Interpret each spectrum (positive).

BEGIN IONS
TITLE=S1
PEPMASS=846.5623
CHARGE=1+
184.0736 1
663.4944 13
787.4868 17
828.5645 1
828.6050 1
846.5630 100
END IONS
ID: Lipid PC 38:5;O (C46H82NO9P, [M+Na]+); chains and positions are not fixed. Retention time: 281 s.
Peaks: 787.4868 = C43H73NaO9P+ (C3H9N lost) | 846.5630 = C46H82NNaO9P+ precursor

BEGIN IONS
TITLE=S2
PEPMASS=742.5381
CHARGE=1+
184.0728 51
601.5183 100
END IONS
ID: Ion formula C41H77NO8P+; adduct and structure open. Retention time: 393 s.
Peaks: 184.0728 = C5H15NO4P+ | 601.5183 = C39H69O4+

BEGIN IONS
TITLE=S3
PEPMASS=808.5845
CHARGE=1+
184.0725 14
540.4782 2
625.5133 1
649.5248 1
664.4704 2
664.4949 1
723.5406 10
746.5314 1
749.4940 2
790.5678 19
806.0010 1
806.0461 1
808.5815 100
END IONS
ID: phosphatidylcholine; PC 38:5; C46H82NO8P; [M+H]+. Retention time: 319 s.
Peaks: 184.0725 = C5H15NO4P+ | 540.4782 = C36H62NO2+ | 664.4704 = C38H67NO6P+ | 808.5815 = C46H83NO8P+ precursor

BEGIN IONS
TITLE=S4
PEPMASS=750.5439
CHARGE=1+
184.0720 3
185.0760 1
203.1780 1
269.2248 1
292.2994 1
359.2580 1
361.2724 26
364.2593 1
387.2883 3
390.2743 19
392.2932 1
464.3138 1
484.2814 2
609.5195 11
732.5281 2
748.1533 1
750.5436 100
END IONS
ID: Ion formula C43H77NO7P+; adduct and structure open. Likely class: Glycerophospholipids. Retention time: 410 s.
Peaks: 184.0720 = C9H12O4+• | 292.2994 = C20H38N+ | 361.2724 = C23H37O3+ | 364.2593 = C18H39NO4P+ | 387.2883 = C25H39O3+ | 390.2743 = C20H41NO4P+ | 484.2814 = C25H43NO6P+ | 732.5281 = C43H75NO6P+ (H2O lost) | 750.5436 = C43H77NO7P+ precursor

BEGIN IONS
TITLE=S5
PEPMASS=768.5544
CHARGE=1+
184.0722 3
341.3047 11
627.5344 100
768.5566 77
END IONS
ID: Ion formula C43H79NO8P+; adduct and structure open. Retention time: 421 s.
Peaks: 341.3047 = C21H41O3+ | 627.5344 = C41H71O4+ | 768.5566 = C43H79NO8P+ precursor

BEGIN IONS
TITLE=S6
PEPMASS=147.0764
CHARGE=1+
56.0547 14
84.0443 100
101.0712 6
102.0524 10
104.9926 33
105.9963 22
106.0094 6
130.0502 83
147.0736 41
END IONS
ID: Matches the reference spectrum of Glutamine. Formula C5H10N2O3, ion [M+H]+, structure N=C(O)CCC(N)C(=O)O. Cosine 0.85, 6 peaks. Retention time: 21 s.
Peaks: 84.0443 = C4H6NO+ (CH5NO2 lost) | 101.0712 = C4H9N2O+ (CH2O2 lost) | 130.0502 = C5H8NO3+ (NH3 lost)

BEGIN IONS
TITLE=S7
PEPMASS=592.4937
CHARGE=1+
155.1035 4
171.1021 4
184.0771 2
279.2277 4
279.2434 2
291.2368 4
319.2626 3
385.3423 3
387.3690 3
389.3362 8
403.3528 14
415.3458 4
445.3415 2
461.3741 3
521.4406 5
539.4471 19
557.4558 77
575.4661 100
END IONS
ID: C36H66NO5+; most likely C36H62O5 as [M+NH4]+. No structure assigned. Retention time: 158 s.
Peaks: 539.4471 = C36H59O3+ (2 H2O + NH3 lost) | 557.4558 = C36H61O4+ (H2O + NH3 lost) | 575.4661 = C36H63O5+ (NH3 lost)

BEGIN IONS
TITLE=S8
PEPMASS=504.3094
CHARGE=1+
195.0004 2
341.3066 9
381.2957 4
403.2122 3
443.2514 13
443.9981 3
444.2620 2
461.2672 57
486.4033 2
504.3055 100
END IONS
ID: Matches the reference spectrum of LPE 18:0: C23H48NO7P, ion [M+Na]+. Branching and the place of the chain on the backbone are not determined. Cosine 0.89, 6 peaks. Retention time: 148 s.
Peaks: 341.3066 = C21H41O3+ | 381.2957 = C21H42NaO4+ | 443.2514 = C21H41NaO6P+ (C2H7NO lost) | 504.3055 = C23H48NNaO7P+ precursor

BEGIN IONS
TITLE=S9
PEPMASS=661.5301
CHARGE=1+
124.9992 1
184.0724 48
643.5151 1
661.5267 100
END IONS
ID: sphingomyelin; SM 31:1;O2; C36H73N2O6P; [M+H]+. Retention time: 285 s.
Peaks: 184.0724 = C5H15NO4P+ | 661.5267 = C36H74N2O6P+ precursor

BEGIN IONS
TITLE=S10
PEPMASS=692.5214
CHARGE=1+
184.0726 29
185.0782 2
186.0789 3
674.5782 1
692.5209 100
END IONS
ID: [M+H]+ of PC 29:0, C37H74NO8P (rule-based lipid annotation). Retention time: 334 s.
Peaks: 184.0726 = C5H15NO4P+ | 692.5209 = C37H75NO8P+ precursor

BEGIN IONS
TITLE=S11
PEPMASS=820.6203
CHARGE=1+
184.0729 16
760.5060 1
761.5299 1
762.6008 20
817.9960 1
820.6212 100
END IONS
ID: Lipid: PC O-40:6 (C48H86NO7P, [M+H]+). Retention time: 437 s.
Peaks: 184.0729 = C5H15NO4P+ | 820.6212 = C48H87NO7P+ precursor

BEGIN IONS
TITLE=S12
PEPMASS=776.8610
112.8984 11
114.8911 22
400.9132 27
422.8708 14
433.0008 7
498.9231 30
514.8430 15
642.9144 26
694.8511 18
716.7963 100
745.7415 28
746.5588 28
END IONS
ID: No confident match or formula. Retention time: 28 s.

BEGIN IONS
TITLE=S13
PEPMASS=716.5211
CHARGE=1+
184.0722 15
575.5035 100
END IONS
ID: Ion formula C39H75NO8P+; adduct and structure open. Likely class: Glycerophospholipids. Retention time: 387 s.
Peaks: 184.0722 = C5H15NO4P+ | 575.5035 = C37H67O4+

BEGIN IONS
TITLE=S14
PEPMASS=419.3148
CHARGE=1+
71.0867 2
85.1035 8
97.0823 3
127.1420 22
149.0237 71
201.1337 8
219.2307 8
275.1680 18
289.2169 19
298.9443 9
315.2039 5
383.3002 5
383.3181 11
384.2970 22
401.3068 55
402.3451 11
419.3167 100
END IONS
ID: Ion formula C26H43O4+; adduct and structure open. Retention time: 70 s.
Peaks: 149.0237 = C8H5O3+ | 289.2169 = C19H29O2+ | 401.3068 = C26H41O3+ (H2O lost) | 419.3167 = C26H43O4+ precursor
Candidates for C26H42O4 [M+H]+, with the chance of each: Diisononyl phthalate, CC(C)CCCCCCOC(=O)c1ccccc1C(=O)OCCCCCCC(C)C: 0.17 | 2-(15-methylheptadecoxycarbonyl)benzoic acid, CCC(C)CCCCCCCCCCCCCCOC(=O)c1ccccc1C(=O)O: 0.05 | Dinonyl phthalate, CCCCCCCCCOC(=O)c1ccccc1C(=O)OCCCCCCCCC: 0.04 | CCCCCCCCCCCCOC(=O)c1ccccc1C(=O)OC(C)C(C)(C)C: 0.04 | Octyl decyl phthalate, CCCCCCCCCCOC(=O)c1ccccc1C(=O)OCCCCCCCC: 0.04 | something else: 0.66

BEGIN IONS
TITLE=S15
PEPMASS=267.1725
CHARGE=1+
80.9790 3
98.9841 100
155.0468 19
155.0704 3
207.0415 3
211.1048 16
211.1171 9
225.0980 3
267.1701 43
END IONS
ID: Best structure, with high confidence: Tributyl phosphate, CCCCOP(=O)(OCCCC)OCCCC (C12H27O4P, [M+H]+). Likely class: Organic phosphoric acids and derivatives. Retention time: 67 s.
Peaks: 98.9841 = H4O4P+ | 155.0468 = C4H12O4P+ | 267.1701 = C12H28O4P+ precursor
Candidates for C12H27O4P [M+H]+, with the chance of each: Tributyl phosphate, CCCCOP(=O)(OCCCC)OCCCC: 0.91 | something else: 0.09

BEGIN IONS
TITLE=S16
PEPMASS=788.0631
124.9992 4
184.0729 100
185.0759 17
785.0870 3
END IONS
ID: Unknown. Retention time: 419 s.

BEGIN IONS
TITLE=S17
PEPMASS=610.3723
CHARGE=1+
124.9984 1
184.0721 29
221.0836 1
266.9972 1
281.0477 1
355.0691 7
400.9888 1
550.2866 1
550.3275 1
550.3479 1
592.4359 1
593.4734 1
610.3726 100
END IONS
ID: Ion formula C29H57NO10P+; adduct and structure open. Likely class: Glycerophospholipids. Retention time: 67 s.
Peaks: 184.0721 = C9H12O4+• | 610.3726 = C29H57NO10P+ precursor

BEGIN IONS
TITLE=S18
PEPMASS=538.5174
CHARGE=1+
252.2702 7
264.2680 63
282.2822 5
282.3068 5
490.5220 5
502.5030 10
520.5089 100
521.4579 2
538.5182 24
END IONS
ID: C34H68NO3+; most likely C34H67NO3 as [M+H]+. No structure assigned. Retention time: 348 s.
Peaks: 264.2680 = C18H34N+ | 520.5089 = C34H66NO2+ (H2O lost) | 538.5182 = C34H68NO3+ precursor

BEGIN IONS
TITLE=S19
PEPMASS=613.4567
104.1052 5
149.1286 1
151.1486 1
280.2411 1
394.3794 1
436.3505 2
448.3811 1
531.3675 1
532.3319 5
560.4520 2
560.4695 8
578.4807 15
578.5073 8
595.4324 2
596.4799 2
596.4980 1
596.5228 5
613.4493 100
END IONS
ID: Unassigned. Retention time: 121 s.

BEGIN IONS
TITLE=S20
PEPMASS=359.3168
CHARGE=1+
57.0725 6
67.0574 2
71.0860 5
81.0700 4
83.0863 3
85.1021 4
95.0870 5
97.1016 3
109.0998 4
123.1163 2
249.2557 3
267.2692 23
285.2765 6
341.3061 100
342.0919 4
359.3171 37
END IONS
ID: [M+H]+ of C21H42O4. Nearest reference: MG 18:0; the fit is partial. Retention time: 222 s.
Peaks: 71.0860 = C5H11+ | 81.0700 = C6H9+ | 83.0863 = C6H11+ | 85.1021 = C6H13+ | 97.1016 = C7H13+ | 123.1163 = C9H15+ | 267.2692 = C18H35O+ (C3H8O3 lost) | 341.3061 = C21H41O3+ (H2O lost) | 359.3171 = C21H43O4+ precursor

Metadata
Source: Homo sapiens
Run details: material: plasma
Data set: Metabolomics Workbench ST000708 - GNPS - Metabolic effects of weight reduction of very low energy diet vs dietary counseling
Keywords: Metabolomics Workbench, ST000708, MS analysis
